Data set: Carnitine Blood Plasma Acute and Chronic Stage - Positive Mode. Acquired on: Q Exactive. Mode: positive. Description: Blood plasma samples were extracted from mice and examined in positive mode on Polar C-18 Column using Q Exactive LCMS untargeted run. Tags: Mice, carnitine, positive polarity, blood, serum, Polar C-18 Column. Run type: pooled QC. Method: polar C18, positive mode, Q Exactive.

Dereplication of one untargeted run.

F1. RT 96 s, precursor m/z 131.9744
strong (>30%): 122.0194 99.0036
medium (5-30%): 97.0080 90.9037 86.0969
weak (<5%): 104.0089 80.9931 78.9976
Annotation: Unassigned.

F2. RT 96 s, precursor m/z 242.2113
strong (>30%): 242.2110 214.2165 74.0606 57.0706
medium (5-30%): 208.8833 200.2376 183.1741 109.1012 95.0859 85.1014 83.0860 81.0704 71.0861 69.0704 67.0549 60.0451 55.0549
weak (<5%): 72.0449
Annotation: Ion formula C14H28NO2+; adduct and structure open.
Fragment ions: 55.0549 C4H7+; 57.0706 C4H9+; 60.0451 C2H6NO+; 67.0549 C5H7+; 69.0704 C5H9+; 71.0861 C5H11+; 74.0606 C3H8NO+; 81.0704 C6H9+; 83.0860 C6H11+; 85.1014 C6H13+; 95.0859 C7H11+; 109.1012 C8H13+; 183.1741 C12H23O+ (loss of C2H5NO); 214.2165 C13H28NO+ (loss of CO); 242.2110 C14H28NO2+ (precursor)

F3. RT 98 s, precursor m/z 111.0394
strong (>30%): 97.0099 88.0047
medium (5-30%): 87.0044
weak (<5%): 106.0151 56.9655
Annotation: No annotation.

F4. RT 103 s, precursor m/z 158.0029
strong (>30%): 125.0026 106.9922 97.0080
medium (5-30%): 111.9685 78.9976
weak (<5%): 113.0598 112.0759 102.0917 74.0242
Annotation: Unknown.

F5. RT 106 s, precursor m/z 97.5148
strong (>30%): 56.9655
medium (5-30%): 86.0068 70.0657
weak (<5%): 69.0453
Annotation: Unassigned.

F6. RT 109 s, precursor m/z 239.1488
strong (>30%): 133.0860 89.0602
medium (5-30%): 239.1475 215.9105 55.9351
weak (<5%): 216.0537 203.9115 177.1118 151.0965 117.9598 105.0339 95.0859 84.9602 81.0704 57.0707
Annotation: Ion formula C10H23O6+; adduct and structure open. Likely class: Organooxygen compounds.
Fragment ions: 89.0602 C4H9O2+; 95.0859 C7H11+; 133.0860 C6H13O3+; 177.1118 C8H17O4+ (loss of C2H6O2); 239.1475 C10H23O6+ (precursor)

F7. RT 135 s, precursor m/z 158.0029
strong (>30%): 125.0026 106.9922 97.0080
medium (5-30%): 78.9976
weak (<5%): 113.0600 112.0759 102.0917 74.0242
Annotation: Unknown.

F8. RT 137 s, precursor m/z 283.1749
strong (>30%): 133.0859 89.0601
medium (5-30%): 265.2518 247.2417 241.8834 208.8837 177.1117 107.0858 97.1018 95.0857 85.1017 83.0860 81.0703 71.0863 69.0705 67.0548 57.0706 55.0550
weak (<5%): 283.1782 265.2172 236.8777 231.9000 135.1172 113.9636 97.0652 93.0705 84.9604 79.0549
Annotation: C12H26O7, seen as [M+H]+; assigned to Hexaethylene glycol, OCCOCCOCCOCCOCCOCCO.
Fragment ions: 55.0550 C4H7+; 57.0706 C4H9+; 67.0548 C5H7+; 69.0705 C5H9+; 71.0863 C5H11+; 81.0703 C6H9+; 83.0860 C6H11+; 85.1017 C6H13+; 89.0601 C4H9O2+ (*CCOCCO); 95.0857 C7H11+; 97.1018 C7H13+; 107.0858 C8H11+; 133.0859 C6H13O3+ (*CCOCCOCCO); 177.1117 C8H17O4+ (*CCOCCOCCOCCO); 283.1782 C12H27O7+ (precursor)
Candidates for C12H26O7 [M+H]+, with the chance of each: Hexaethylene glycol, OCCOCCOCCOCCOCCOCCO (0.91); not listed (0.09)

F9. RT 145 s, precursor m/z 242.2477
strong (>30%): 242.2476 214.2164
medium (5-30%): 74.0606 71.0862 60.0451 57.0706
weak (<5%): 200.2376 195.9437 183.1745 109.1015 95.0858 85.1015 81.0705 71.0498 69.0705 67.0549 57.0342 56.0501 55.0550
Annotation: Ion C15H32NO+, likely [M+H]+ of C15H31NO; structure open.
Fragment ions: 55.0550 C4H7+; 56.0501 C3H6N+; 57.0342 C3H5O+; 57.0706 C4H9+; 60.0451 C2H6NO+; 67.0549 C5H7+; 69.0705 C5H9+; 71.0498 C4H7O+; 71.0862 C5H11+; 74.0606 C3H8NO+; 81.0705 C6H9+; 85.1015 C6H13+; 95.0858 C7H11+; 109.1015 C8H13+; 183.1745 C12H23O+ (loss of C3H9N); 200.2376 C13H30N+ (loss of C2H2O); 214.2164 C13H28NO+ (loss of C2H4); 242.2476 C15H32NO+ (precursor)

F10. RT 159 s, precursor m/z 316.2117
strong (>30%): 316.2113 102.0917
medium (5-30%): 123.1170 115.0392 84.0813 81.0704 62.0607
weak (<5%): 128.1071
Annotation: Ion C16H30NO5+, likely [M+H]+ of C16H29NO5; structure open. Likely class: Fatty Acyls.
Fragment ions: 62.0607 C2H8NO+; 81.0704 C6H9+; 84.0813 C5H10N+; 102.0917 C5H12NO+; 115.0392 C5H7O3+; 123.1170 C9H15+; 128.1071 C7H14NO+; 316.2113 C16H30NO5+ (precursor)
Candidates for C16H29NO5 [M+H]+, with the chance of each: COC(=O)CCC(=O)OCCN1C(C)(C)CC(O)CC1(C)C (0.11); CC1(C)CC(OC(=O)CCCC(=O)O)CC(C)(C)N1CCO (in silico) (0.03); COC(=O)CCC(=O)OC1CC(C)(C)N(CCO)C(C)(C)C1 (in silico) (0.03); not listed (0.83)

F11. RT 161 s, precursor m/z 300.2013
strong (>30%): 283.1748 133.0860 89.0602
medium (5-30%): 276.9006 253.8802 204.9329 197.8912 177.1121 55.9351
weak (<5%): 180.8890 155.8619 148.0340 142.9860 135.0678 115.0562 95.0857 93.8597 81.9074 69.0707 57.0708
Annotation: C12H26O7, seen as [M+NH4]+; assigned to Hexaethylene glycol, OCCOCCOCCOCCOCCOCCO. Likely class: Organooxygen compounds.
Fragment ions: 69.0707 C5H9+; 89.0602 C4H9O2+ (*CCOCCO); 133.0860 C6H13O3+ (*CCOCCOCCO); 283.1748 C12H27O7+ (loss of NH3)
Candidates for C12H26O7 [M+NH4]+, with the chance of each: Hexaethylene glycol, OCCOCCOCCOCCOCCOCCO (0.95); not listed (0.05)

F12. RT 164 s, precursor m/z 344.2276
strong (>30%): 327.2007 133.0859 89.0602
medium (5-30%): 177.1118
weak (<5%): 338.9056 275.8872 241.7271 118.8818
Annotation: C14H30O8, seen as [M+NH4]+; assigned to heptaethylene glycol, OCCOCCOCCOCCOCCOCCOCCO. Likely class: Organooxygen compounds.
Fragment ions: 89.0602 C4H9O2+ (*CCOCCO); 133.0859 C6H13O3+ (*CCOCCOCCO); 177.1118 C8H17O4+ (*CCOCCOCCOCCO); 327.2007 C14H31O8+ (loss of NH3)
Candidates for C14H30O8 [M+NH4]+, with the chance of each: heptaethylene glycol, OCCOCCOCCOCCOCCOCCOCCO (0.95); not listed (0.05)

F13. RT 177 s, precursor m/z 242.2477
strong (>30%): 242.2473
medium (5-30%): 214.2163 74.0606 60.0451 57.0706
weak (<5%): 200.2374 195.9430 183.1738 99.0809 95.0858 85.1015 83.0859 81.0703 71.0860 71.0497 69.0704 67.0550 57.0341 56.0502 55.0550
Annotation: Ion C15H32NO+, likely [M+H]+ of C15H31NO; structure open.
Fragment ions: 55.0550 C4H7+; 57.0706 C4H9+; 60.0451 C2H6NO+; 67.0550 C5H7+; 69.0704 C5H9+; 71.0497 C4H7O+; 71.0860 C5H11+; 74.0606 C3H8NO+; 81.0703 C6H9+; 85.1015 C6H13+; 95.0858 C7H11+; 200.2374 C13H30N+ (loss of C2H2O); 214.2163 C13H28NO+ (loss of C2H4); 242.2473 C15H32NO+ (precursor)

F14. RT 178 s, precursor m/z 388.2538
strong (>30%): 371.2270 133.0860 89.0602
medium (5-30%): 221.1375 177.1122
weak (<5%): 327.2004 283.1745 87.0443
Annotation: C16H34O9, seen as [M+NH4]+; assigned to Octaethylene glycol, OCCOCCOCCOCCOCCOCCOCCOCCO. Likely class: Organooxygen compounds.
Fragment ions: 87.0443 C4H7O2+; 89.0602 C4H9O2+ (*CCOCCO); 133.0860 C6H13O3+ (*CCOCCOCCO); 177.1122 C8H17O4+ (*CCOCCOCCOCCO); 371.2270 C16H35O9+ (loss of NH3)
Candidates for C16H34O9 [M+NH4]+, with the chance of each: Octaethylene glycol, OCCOCCOCCOCCOCCOCCOCCOCCO (0.92); not listed (0.08)

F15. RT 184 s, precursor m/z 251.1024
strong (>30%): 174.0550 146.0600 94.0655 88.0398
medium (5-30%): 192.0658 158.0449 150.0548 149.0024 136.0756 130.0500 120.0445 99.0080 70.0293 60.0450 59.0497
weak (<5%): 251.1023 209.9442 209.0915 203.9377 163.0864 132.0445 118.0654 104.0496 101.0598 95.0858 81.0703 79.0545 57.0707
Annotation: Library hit: CC(=O)NC(CC(=O)c1ccccc1N)C(=O)O; C12H14N2O4; [M+H]+. Stereochemistry is not determined.
Fragment ions: 60.0450 C2H6NO+; 70.0293 C3H4NO+; 81.0703 C6H9+; 88.0398 C3H6NO2+; 94.0655 C6H8N+ (*c1ccccc1N); 95.0858 C7H11+; 99.0080 C4H3O3+; 104.0496 C7H6N+; 120.0445 C7H6NO+ (*C(=O)c1ccccc1N); 130.0500 C5H8NO3+ (*CC(NC(C)=O)C(=O)O); 132.0445 C8H6NO+; 136.0756 C8H10NO+ (*CC(=O)c1ccccc1N); 146.0600 C9H8NO+; 150.0548 C8H8NO2+; 158.0449 C6H8NO4+ (*C(=O)CC(NC(C)=O)C(=O)O); 163.0864 C9H11N2O+ (loss of C3H4O3); 174.0550 C10H8NO2+ (loss of C2H7NO2); 192.0658 C10H10NO3+ (*C(CC(=O)c1ccccc1N)C(=O)O); 251.1023 C12H15N2O4+ (precursor)

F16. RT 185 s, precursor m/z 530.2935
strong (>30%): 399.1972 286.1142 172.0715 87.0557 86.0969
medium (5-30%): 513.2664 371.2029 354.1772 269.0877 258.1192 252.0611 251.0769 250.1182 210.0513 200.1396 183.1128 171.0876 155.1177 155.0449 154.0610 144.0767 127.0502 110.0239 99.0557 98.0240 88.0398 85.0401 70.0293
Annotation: Ion C22H40N7O8+, likely [M+H]+ of C22H39N7O8; structure open. Likely class: Polypeptides.
Fragment ions: 70.0293 C3H4NO+; 85.0401 C3H5N2O+; 86.0969 C5H12N+; 87.0557 C3H7N2O+; 88.0398 C3H6NO2+; 98.0240 C4H4NO2+; 99.0557 C4H7N2O+; 110.0239 C5H4NO2+; 127.0502 C5H7N2O2+; 144.0767 C5H10N3O2+; 154.0610 C6H8N3O2+; 155.0449 C6H7N2O3+; 155.1177 C8H15N2O+; 171.0876 C6H11N4O2+; 172.0715 C6H10N3O3+; 183.1128 C9H15N2O2+; 200.1396 C9H18N3O2+; 210.0513 C8H8N3O4+; 251.0769 C9H15O8+; 286.1142 C10H16N5O5+; 354.1772 C15H24N5O5+; 513.2664 C22H37N6O8+ (loss of NH3)

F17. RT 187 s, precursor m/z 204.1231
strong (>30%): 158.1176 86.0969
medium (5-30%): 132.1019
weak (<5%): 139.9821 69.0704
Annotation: Ion formula C9H18NO4+; adduct and structure open. Likely class: Carboxylic acids and derivatives.
Fragment ions: 86.0969 C5H12N+; 132.1019 C6H14NO2+ (loss of C3H4O2); 158.1176 C8H16NO2+ (loss of CH2O2)

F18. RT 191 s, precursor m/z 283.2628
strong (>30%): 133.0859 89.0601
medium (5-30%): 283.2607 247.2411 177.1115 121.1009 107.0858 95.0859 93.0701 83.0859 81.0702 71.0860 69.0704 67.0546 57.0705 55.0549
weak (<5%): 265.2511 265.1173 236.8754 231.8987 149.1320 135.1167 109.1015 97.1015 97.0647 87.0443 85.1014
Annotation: Ion formula C18H35O2+; adduct and structure open.
Fragment ions: 55.0549 C4H7+; 57.0705 C4H9+; 67.0546 C5H7+; 69.0704 C5H9+; 71.0860 C5H11+; 81.0702 C6H9+; 83.0859 C6H11+; 93.0701 C7H9+; 95.0859 C7H11+; 97.1015 C7H13+; 107.0858 C8H11+; 121.1009 C9H13+; 149.1320 C11H17+; 283.2607 C18H35O2+ (precursor)

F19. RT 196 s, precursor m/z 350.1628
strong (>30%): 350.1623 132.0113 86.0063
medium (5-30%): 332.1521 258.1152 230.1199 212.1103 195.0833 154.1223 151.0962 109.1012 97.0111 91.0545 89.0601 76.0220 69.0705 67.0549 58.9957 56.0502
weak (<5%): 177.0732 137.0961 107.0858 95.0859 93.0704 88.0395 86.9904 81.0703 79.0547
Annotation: Ion C15H28NO6S+, likely [M+H]+ of C15H27NO6S; structure open. Likely class: Carboxylic acids and derivatives.
Fragment ions: 56.0502 C3H6N+; 58.9957 C2H3S+; 67.0549 C5H7+; 69.0705 C5H9+; 76.0220 C2H6NS+; 79.0547 C6H7+; 81.0703 C6H9+; 86.0063 C3H4NS+; 86.9904 C3H3OS+; 88.0395 C3H6NO2+; 89.0601 C4H9O2+; 91.0545 C7H7+; 93.0704 C7H9+; 95.0859 C7H11+; 97.0111 C5H5S+; 107.0858 C8H11+; 109.1012 C8H13+; 132.0113 C4H6NO2S+; 137.0961 C9H13O+; 151.0962 C6H15O4+; 154.1223 C9H16NO+; 177.0732 C11H13S+; 212.1103 C11H18NOS+; 332.1521 C15H26NO5S+ (loss of H2O); 350.1623 C15H28NO6S+ (precursor)
Candidates for C15H27NO6S [M+H]+, with the chance of each: O=C(CCCCCCCC1NC(C(=O)O)CS1)OCC(O)CO (in silico) (0.22); not listed (0.78)

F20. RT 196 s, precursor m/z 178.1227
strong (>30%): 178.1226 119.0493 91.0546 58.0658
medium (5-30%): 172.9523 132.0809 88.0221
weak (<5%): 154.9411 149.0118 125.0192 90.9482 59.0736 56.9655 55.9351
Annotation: Ion formula C11H16NO+; adduct and structure open.
Fragment ions: 58.0658 C3H8N+; 91.0546 C7H7+ (loss of C4H9NO); 119.0493 C8H7O+ (loss of C3H9N); 132.0809 C9H10N+ (loss of C2H6O); 178.1226 C11H16NO+ (precursor)
Candidates for C11H16NO [M]+, with the chance of each: (3-formylphenyl)methyl-trimethylazanium, C[N+](C)(C)Cc1cccc(C=O)c1 (0.34); (2-formylphenyl)methyl-trimethylazanium, C[N+](C)(C)Cc1ccccc1C=O (0.27); trimethyl(phenacyl)azanium, C[N+](C)(C)CC(=O)c1ccccc1 (0.16); (4-formylphenyl)methyl-trimethylazanium, C[N+](C)(C)Cc1ccc(C=O)cc1 (0.04); not listed (0.19)
